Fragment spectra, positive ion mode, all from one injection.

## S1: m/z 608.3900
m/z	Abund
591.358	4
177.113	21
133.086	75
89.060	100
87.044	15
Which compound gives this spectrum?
[M+NH4]+ of C26H54O14. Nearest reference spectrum HO-PEG13-OH, C(COCCOCCOCCOCCOCCOCCO)OCCOCCOCCOCCOCCOCCO; the fit is partial, so an isomer is as likely. Elutes at 4.6 min.
Peaks: 87.044: C4H7O2+ | 89.060: C4H9O2+ | 133.086: C6H13O3+ | 177.113: C8H17O4+

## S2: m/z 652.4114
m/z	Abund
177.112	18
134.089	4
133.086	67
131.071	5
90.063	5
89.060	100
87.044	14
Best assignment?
C28H58O15, [M+NH4]+: HO-PEG14-OH or an isomer (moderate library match). C(COCCOCCOCCOCCOCCOCCOCCOCCO)OCCOCCOCCOCCOCCO. Elutes at 4.7 min.
Peaks: 87.044: C4H7O2+ | 89.060: C4H9O2+ | 131.071: C6H11O3+ | 133.086: C6H13O3+ | 177.112: C8H17O4+

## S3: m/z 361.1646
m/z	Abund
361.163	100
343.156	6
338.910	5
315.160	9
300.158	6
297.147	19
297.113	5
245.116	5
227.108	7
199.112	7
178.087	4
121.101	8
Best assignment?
Likely formula C20H24O6 ([M+H]+, ion C20H25O6+). (p = 0.91). Elutes at 5.6 min.
Peaks: 121.101: C9H13+ | 199.112: C14H15O+ | 227.108: C15H15O2+ | 245.116: C15H17O3+ | 297.113: C18H17O4+ (C2H8O2 lost) | 297.147: C19H21O3+ (CH2O2 + H2O lost) | 315.160: C19H23O4+ (CH2O2 lost) | 343.156: C20H23O5+ (H2O lost) | 361.163: C20H25O6+ (precursor)
Structure candidates for C20H24O6 [M+H]+, most likely first: 30% CC1=C(CCC2=CC(=O)OC2O)C2(C)CCCC3(C)C(=O)OC(C1=O)C32 | 4% C=C1CCC2C3(C)CCCC24C(OC3=O)OC(C2=CC(=O)OC2O)CC14 | 66% other

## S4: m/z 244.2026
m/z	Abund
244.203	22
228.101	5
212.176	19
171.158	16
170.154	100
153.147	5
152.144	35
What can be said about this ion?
Composition C12H26N3O2+; not identified further. (p = 0.98). Elutes at 5.6 min.
Peaks: 152.144: C10H18N+ (C2H8N2O2 lost) | 170.154: C10H20NO+ (C2H6N2O lost) | 212.176: C11H22N3O+ (CH4O lost) | 244.203: C12H26N3O2+ (precursor)

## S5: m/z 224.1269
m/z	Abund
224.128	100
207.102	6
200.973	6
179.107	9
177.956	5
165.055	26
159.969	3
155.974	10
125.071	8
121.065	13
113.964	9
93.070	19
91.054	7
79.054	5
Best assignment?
Composition C12H18NO3+; not identified further. (p = 0.99). Elutes at 5.6 min.
Peaks: 79.054: C6H7+ | 91.054: C7H7+ | 93.070: C7H9+ | 121.065: C8H9O+ | 165.055: C9H9O3+ (C3H9N lost) | 179.107: C11H15O2+ (CH3NO lost) | 207.102: C12H15O3+ (NH3 lost) | 224.128: C12H18NO3+ (precursor)

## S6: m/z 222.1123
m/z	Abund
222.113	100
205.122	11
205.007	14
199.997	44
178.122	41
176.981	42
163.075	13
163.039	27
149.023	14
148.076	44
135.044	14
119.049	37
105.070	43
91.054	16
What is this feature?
Likely formula C12H15NO3 ([M+H]+, ion C12H16NO3+). (p = 0.97). Elutes at 5.9 min.
Peaks: 91.054: C7H7+ | 105.070: C8H9+ | 119.049: C8H7O+ | 135.044: C8H7O2+ (C4H9NO lost) | 148.076: C9H10NO+ (C3H6O2 lost) | 149.023: C8H5O3+ (C4H11N lost) | 163.039: C9H7O3+ (C3H9N lost) | 163.075: C10H11O2+ (C2H5NO lost) | 178.122: C11H16NO+ (CO2 lost) | 222.113: C12H16NO3+ (precursor)

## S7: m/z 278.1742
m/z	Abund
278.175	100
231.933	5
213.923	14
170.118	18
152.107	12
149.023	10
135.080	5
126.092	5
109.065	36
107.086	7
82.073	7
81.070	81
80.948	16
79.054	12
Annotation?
Composition C16H24NO3+; not identified further. (p = 1.00). Elutes at 6.1 min.
Peaks: 79.054: C6H7+ | 81.070: C6H9+ | 107.086: C8H11+ | 109.065: C7H9O+ | 126.092: C7H12NO+ | 135.080: C9H11O+ | 149.023: C8H5O3+ | 152.107: C9H14NO+ | 170.118: C9H16NO2+ | 278.175: C16H24NO3+ (precursor)

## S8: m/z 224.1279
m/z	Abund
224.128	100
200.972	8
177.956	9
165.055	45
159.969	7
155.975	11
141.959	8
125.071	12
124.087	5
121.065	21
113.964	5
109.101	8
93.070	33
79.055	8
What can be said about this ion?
Composition C12H18NO3+; not identified further. (p = 0.99). Elutes at 6.2 min.
Peaks: 79.055: C6H7+ | 93.070: C7H9+ | 109.101: C8H13+ | 121.065: C8H9O+ | 165.055: C9H9O3+ (C3H9N lost) | 224.128: C12H18NO3+ (precursor)

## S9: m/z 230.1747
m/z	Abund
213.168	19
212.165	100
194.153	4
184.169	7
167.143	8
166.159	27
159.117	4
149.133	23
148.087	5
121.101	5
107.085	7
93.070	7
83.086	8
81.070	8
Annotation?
Likely formula C12H23NO3 ([M+H]+, ion C12H24NO3+). Class: Fatty Acyls. (p = 0.97). Elutes at 6.7 min.
Peaks: 81.070: C6H9+ | 83.086: C6H11+ | 93.070: C7H9+ | 107.085: C8H11+ | 121.101: C9H13+ | 149.133: C11H17+ (CH7NO3 lost) | 159.117: C12H15+ (H9NO3 lost) | 166.159: C11H20N+ (CH2O2 + H2O lost) | 167.143: C11H19O+ (CH5NO2 lost) | 184.169: C11H22NO+ (CH2O2 lost) | 194.153: C12H20NO+ (2 H2O lost) | 212.165: C12H22NO2+ (H2O lost)
Structure candidates for C12H23NO3 [M+H]+, most likely first: 21% 12-amino-12-oxododecanoic acid, NC(=O)CCCCCCCCCCC(=O)O (in silico) | 79% other

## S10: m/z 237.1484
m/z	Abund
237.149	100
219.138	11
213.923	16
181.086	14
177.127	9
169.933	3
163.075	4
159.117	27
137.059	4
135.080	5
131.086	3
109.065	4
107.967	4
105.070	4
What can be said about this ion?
Composition C14H21O3+; not identified further. (p = 1.00). Elutes at 6.7 min.
Peaks: 105.070: C8H9+ | 109.065: C7H9O+ | 131.086: C10H11+ | 135.080: C9H11O+ | 137.059: C8H9O2+ | 159.117: C12H15+ (C2H6O3 lost) | 163.075: C10H11O2+ (C4H10O lost) | 177.127: C12H17O+ (C2H4O2 lost) | 181.086: C10H13O3+ (C4H8 lost) | 219.138: C14H19O2+ (H2O lost) | 237.149: C14H21O3+ (precursor)

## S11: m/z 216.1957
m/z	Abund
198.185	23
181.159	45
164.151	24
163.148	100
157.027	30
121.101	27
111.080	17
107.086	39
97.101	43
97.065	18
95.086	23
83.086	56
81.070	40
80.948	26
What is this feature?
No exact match. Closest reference: 3-hydroxylauric acid, CCCCCCCCCC(O)CC(=O)O ([M+H]+ 217.1798), shifted by -0.9840 (+HN -O). Formula C12H25NO2, [M+H]+. Likely change: O replaced by NH (such as acid to amide). The formula is firmer than the structure. Elutes at 6.8 min.
Peaks: 81.070: C6H9+ | 83.086: C6H11+ | 95.086: C7H11+ | 97.065: C6H9O+ | 97.101: C7H13+ | 107.086: C8H11+ | 111.080: C7H11O+ | 121.101: C9H13+ (C3H13NO2 lost) | 163.148: C12H19+ (2 H2O + NH3 lost) | 181.159: C12H21O+ (H2O + NH3 lost) | 198.185: C12H24NO+ (H2O lost)

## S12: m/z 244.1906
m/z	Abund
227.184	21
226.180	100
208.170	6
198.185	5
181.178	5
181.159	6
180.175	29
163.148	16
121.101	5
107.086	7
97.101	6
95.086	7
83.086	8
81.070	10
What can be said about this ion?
Likely formula C13H25NO3 ([M+H]+, ion C13H26NO3+). Class: Fatty Acyls. (p = 0.97). Elutes at 7.4 min.
Peaks: 81.070: C6H9+ | 83.086: C6H11+ | 95.086: C7H11+ | 97.101: C7H13+ | 107.086: C8H11+ | 121.101: C9H13+ | 163.148: C12H19+ (CH7NO3 lost) | 180.175: C12H22N+ (CH2O2 + H2O lost) | 181.159: C12H21O+ (CH5NO2 lost) | 198.185: C12H24NO+ (CH2O2 lost) | 208.170: C13H22NO+ (2 H2O lost) | 226.180: C13H24NO2+ (H2O lost)
Structure candidates for C13H25NO3 [M+H]+, most likely first: 21% 13-amino-13-oxotridecanoic acid, NC(=O)CCCCCCCCCCCC(=O)O (in silico) | 79% other

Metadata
Source given for the study: environmental samples
Mass spectrometer: Q Exactive
Preparation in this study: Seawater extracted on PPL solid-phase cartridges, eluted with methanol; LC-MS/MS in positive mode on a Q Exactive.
Sample metadata: material: seawater dissolved organic matter; extract: PPL solid-phase extraction; method: positive mode
Data set: Marine DOM Hawaii K-Bay Survey
Tags: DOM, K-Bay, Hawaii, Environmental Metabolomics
